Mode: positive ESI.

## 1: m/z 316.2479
**very strong [over 70%]** 316.247 [C17H34NO4+ precursor]
**medium [10 to 30%]** 85.029 [C4H5O2+]
**weak [up to 10%]** 85.049; 93.072 [C7H9+]; 101.072; 129.066; 130.050 [C5H8NO3+ (C12H26O lost)]; 130.069; 131.053; 144.100; 147.078; 148.913; 158.080 [C7H12NO3+ (C10H22O lost)]; 158.113; 215.139; 235.782; 244.727; 257.174 [C14H25O4+ (C3H9N lost)]; 257.258; 281.164; 298.202; 306.686
Assignment: acylcarnitine; CAR 10:0; C17H33NO4; [M+H]+. The spectrum gives chain length, not branching or attachment site. RT 262 s.

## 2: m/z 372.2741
**very strong [over 70%]** 372.273 [C20H38NO5+ precursor]
**medium [10 to 30%]** 95.086 [C7H11+]; 151.152; 169.159 [C11H21O+]; 183.173 [C12H23O+ (C8H15NO4 lost)]
**weak [up to 10%]** 96.088; 99.046 [C5H7O2+]; 109.066 [C7H9O+]; 109.103 [C8H13+]; 133.115; 144.104; 152.146; 161.108; 169.085 [C9H13O3+]; 175.149 [C13H19+ (C7H19NO5 lost)]; 184.179; 197.156; 291.227; 309.202; 311.124; 339.248; 353.267
Assignment: Level 3: CAR 13:1;O | C20H37NO5 | [M+H]+. The places of the oxygens and of any double bond are not determined. RT 266 s.

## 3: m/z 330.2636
**very strong [over 70%]** 330.265 [C18H36NO4+ precursor]
**medium [10 to 30%]** 85.028 [C4H5O2+]; 271.191 [C15H27O4+ (C3H9N lost)]
**weak [up to 10%]** 97.102 [C7H13+]; 141.163 [C10H21+ (C8H15NO4 lost)]; 144.100 [C7H14NO2+ (C11H22O2 lost)]; 149.065; 167.153; 185.153 [C11H21O2+ (C7H15NO2 lost)]; 187.168 [C11H23O2+ (C7H13NO2 lost)]; 207.177; 233.181; 259.179; 269.184; 272.193; 275.173; 281.158; 286.115; 292.202; 293.210; 311.225; 328.244
Assignment: [M+H]+ of CAR 11:0, C18H35NO4 (rule-based lipid annotation). The spectrum gives chain length, not branching or attachment site. RT 271 s.

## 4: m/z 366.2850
**very strong [over 70%]** 349.260 [C18H37O6+ (NH3 lost)]
**strong [30 to 70%]** 157.123 [C9H17O2+]
**medium [10 to 30%]** 99.080 [C6H11O+]; 158.129; 350.263
**weak [up to 10%]** 81.079; 99.096; 101.093; 115.076 [C6H11O2+]; 117.093 [C6H13O2+]; 157.095; 193.148; 202.103; 215.164; 224.100; 233.182; 318.279; 349.317; 349.373; 351.220; 351.264; 366.286 [C18H40NO6+ precursor]
Assignment: C18H40NO6+; most likely C18H36O6 as [M+NH4]+. No structure assigned. RT 275 s.
Structure candidates for C18H36O6 [M+NH4]+, most likely first: CC1COC(C)COC(C)COC(C)COC(C)COC(C)CO1 (0.08); 1,5,9,13,17,21-hexaoxacyclotetracosane, C1COCCCOCCCOCCCOCCCOCCCOC1 (0.04); C=CCOCC(C)OCC(C)OCC(C)OCC(C)OCC(C)O (0.03); not listed (0.85)

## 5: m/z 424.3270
**very strong [over 70%]** 407.300 [C21H43O7+ (NH3 lost)]
**strong [30 to 70%]** 99.080 [C6H11O+]; 157.122 [C9H17O2+]; 408.302; 424.327 [C21H46NO7+ precursor]
**medium [10 to 30%]** 175.134 [C9H19O3+]; 215.165 [C12H23O3+]
**weak [up to 10%]** 99.062; 100.083; 101.095; 115.075 [C6H11O2+]; 117.091 [C6H13O2+]; 158.128; 233.066; 233.175 [C12H25O4+ (C9H21NO3 lost)]; 251.181; 273.208; 354.229; 405.294; 407.245; 409.305; 422.257
Assignment: C21H46NO7+; most likely C21H42O7 as [M+NH4]+. No structure assigned. Likely class: Organooxygen compounds. RT 298 s.
Structure candidates for C21H42O7 [M+NH4]+, most likely first: C=CCOCC(C)OCC(C)OCC(C)OCC(C)OCC(C)OCC(C)O (0.48); 1,5,9,13,17,21,25-heptaoxacyclooctacosane, C1COCCCOCCCOCCCOCCCOCCCOCCCOC1 (0.03); not listed (0.49)

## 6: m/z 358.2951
**very strong [over 70%]** 358.295 [C20H40NO4+ precursor]
**medium [10 to 30%]** 356.279
**weak [up to 10%]** 83.090; 85.029 [C4H5O2+]; 85.060; 113.104; 123.117 [C9H15+]; 144.103 [C7H14NO2+]; 152.045; 161.138; 167.105 [C10H15O2+ (C10H25NO2 lost)]; 169.199; 195.175 [C13H23O+ (C7H17NO3 lost)]; 197.188 [C13H25O+ (C7H15NO3 lost)]; 213.184 [C13H25O2+ (C7H15NO2 lost)]; 214.154; 216.211; 297.204; 298.206; 299.221 [C17H31O4+ (C3H9N lost)]; 300.225; 356.360
Assignment: Fragments are those of a acylcarnitine. Mass fits CAR 13:0, C20H39NO4, as [M+H]+. Branching and the place of the chain on the backbone are not determined. RT 304 s.

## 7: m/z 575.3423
**very strong [over 70%]** 227.129 [C12H19O4+]; 369.227 [C20H33O6+]; 387.237 [C20H35O7+ (C9H16O4 lost)]; 557.330 [C29H49O10+ (H2O lost)]
**strong [30 to 70%]** 171.102 [C9H15O3+]; 189.112 [C9H17O4+]; 245.139 [C12H21O5+]; 388.243; 415.232 [C21H35O8+ (C8H16O3 lost)]; 539.325 [C29H47O9+ (2 H2O lost)]; 558.331; 575.338 [C29H51O11+ precursor]
**medium [10 to 30%]** 97.104; 125.099; 143.108 [C8H15O2+]; 370.235; 386.254; 397.219 [C21H33O7+ (C8H18O4 lost)]; 399.239 [C21H35O7+ (C8H16O4 lost)]; 400.244; 519.333; 573.322
Assignment: C29H51O11+; most likely C29H50O11 as [M+H]+. No structure assigned. RT 309 s.

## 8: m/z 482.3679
**very strong [over 70%]** 465.342 [C24H49O8+ (NH3 lost)]; 482.369 [C24H52NO8+ precursor]
**strong [30 to 70%]** 157.122 [C9H17O2+]; 466.345
**medium [10 to 30%]** 99.081 [C6H11O+]; 117.094; 215.165 [C12H23O3+]; 233.175 [C12H25O4+]; 291.216 [C15H31O5+ (C9H21NO3 lost)]; 467.343
**weak [up to 10%]** 100.084; 115.075 [C6H11O2+]; 127.074 [C7H11O2+]; 134.089; 158.126; 175.134 [C9H19O3+]; 176.136; 216.166; 251.184 [C12H27O5+]; 273.206; 309.230; 480.365
Assignment: C24H52NO8+; most likely C24H48O8 as [M+NH4]+. No structure assigned. RT 319 s.
Structure candidates for C24H48O8 [M+NH4]+, most likely first: CCC(C)(C)C(=O)OCCCOCCCOCCCOCCCOCCCOCCCO (0.10); C=CCOCC(C)OCC(C)OCC(C)OCC(C)OCC(C)OCC(C)OCC(C)O (in silico) (0.09); not listed (0.81)

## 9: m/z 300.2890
**very strong [over 70%]** 282.281 [C18H36NO+ (H2O lost)]
**strong [30 to 70%]** 283.283
**medium [10 to 30%]** 252.269 [C17H34N+ (CH4O2 lost)]; 300.290 [C18H38NO2+ precursor]
**weak [up to 10%]** 83.073; 93.070 [C7H9+]; 105.081; 117.043; 117.099; 118.069; 137.127; 143.107 [C8H15O2+ (C10H23N lost)]; 159.001; 162.133; 203.189; 245.074; 263.241; 264.268 [C18H34N+ (2 H2O lost)]; 275.077; 282.235; 282.743; 283.241
Assignment: Composition C18H38NO2+; not identified further. RT 328 s.

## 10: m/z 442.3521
**very strong [over 70%]** 442.352 [C25H48NO5+ precursor]
**weak [up to 10%]** 85.028 [C4H5O2+]; 95.049 [C6H7O+]; 95.086 [C7H11+]; 97.102 [C7H13+]; 115.112 [C7H15O+]; 119.086 [C9H11+]; 144.101 [C7H14NO2+]; 145.050 [C6H9O4+]; 159.117 [C12H15+]; 166.084; 173.152; 174.146; 194.131; 231.194 [C13H27O3+]; 245.223; 331.208; 356.244 [C19H34NO5+ (C6H14 lost)]; 416.732; 423.328; 424.336; 440.354
Assignment: Fragments are those of a acylcarnitine. Mass fits CAR 18:1;O, C25H47NO5, as [M+H]+. RT 341 s.

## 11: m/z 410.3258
**very strong [over 70%]** 410.327 [C24H44NO4+ precursor]
**medium [10 to 30%]** 85.028 [C4H5O2+]; 351.255 [C21H35O4+ (C3H9N lost)]
**weak [up to 10%]** 81.073; 86.027; 95.087 [C7H11+]; 109.100 [C8H13+]; 119.088; 139.071; 144.102 [C7H14NO2+]; 147.121; 151.151; 175.110 [C12H15O+]; 193.201; 197.079 [C10H13O4+]; 249.223 [C17H29O+ (C7H15NO3 lost)]; 267.229; 269.184; 293.161; 352.260; 395.293; 408.298
Assignment: acylcarnitine; CAR 17:2; C24H43NO4; [M+H]+. The chain is known only by its carbons and double bonds. RT 351 s.

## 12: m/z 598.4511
**very strong [over 70%]** 598.452 [C30H64NO10+ precursor]
**strong [30 to 70%]** 157.123 [C9H17O2+]
**medium [10 to 30%]** 215.165 [C12H23O3+]; 581.425 [C30H61O10+ (NH3 lost)]
**weak [up to 10%]** 99.081 [C6H11O+]; 101.093; 115.076 [C6H11O2+]; 117.093; 133.084; 158.125; 175.133 [C9H19O3+]; 193.144; 216.166; 233.173 [C12H25O4+]; 273.206 [C15H29O4+]; 291.212 [C22H27+]; 349.257 [C18H37O6+]; 407.301; 581.311; 582.431; 583.431; 595.335
Assignment: C30H64NO10+; most likely C30H60O10 as [M+NH4]+. No structure assigned. RT 357 s.
Structure candidates for C30H60O10 [M+NH4]+, most likely first: C=CCOCC(C)OCC(C)OCC(C)OCC(C)OCC(C)OCC(C)OCC(C)OCC(C)OCC(C)O (in silico) (0.10); C=CCOC(C)COC(C)COC(C)COC(C)COC(C)COC(C)COC(C)COC(C)COC(C)CO (in silico) (0.05); CCC(C)(C)C(=O)OCC(C)OCC(C)OCC(C)OCC(C)OCC(C)OCC(C)OCC(C)OCC(C)O (0.03); not listed (0.82)

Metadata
Species: Homo sapiens
Acquired on: maXis
This injection: method: reverse phase C18, positive ESI, Maxis Impact II; clinical group: healthy; material: skin swab, armpit; time: Week 11
Project: Lululemon clothes study
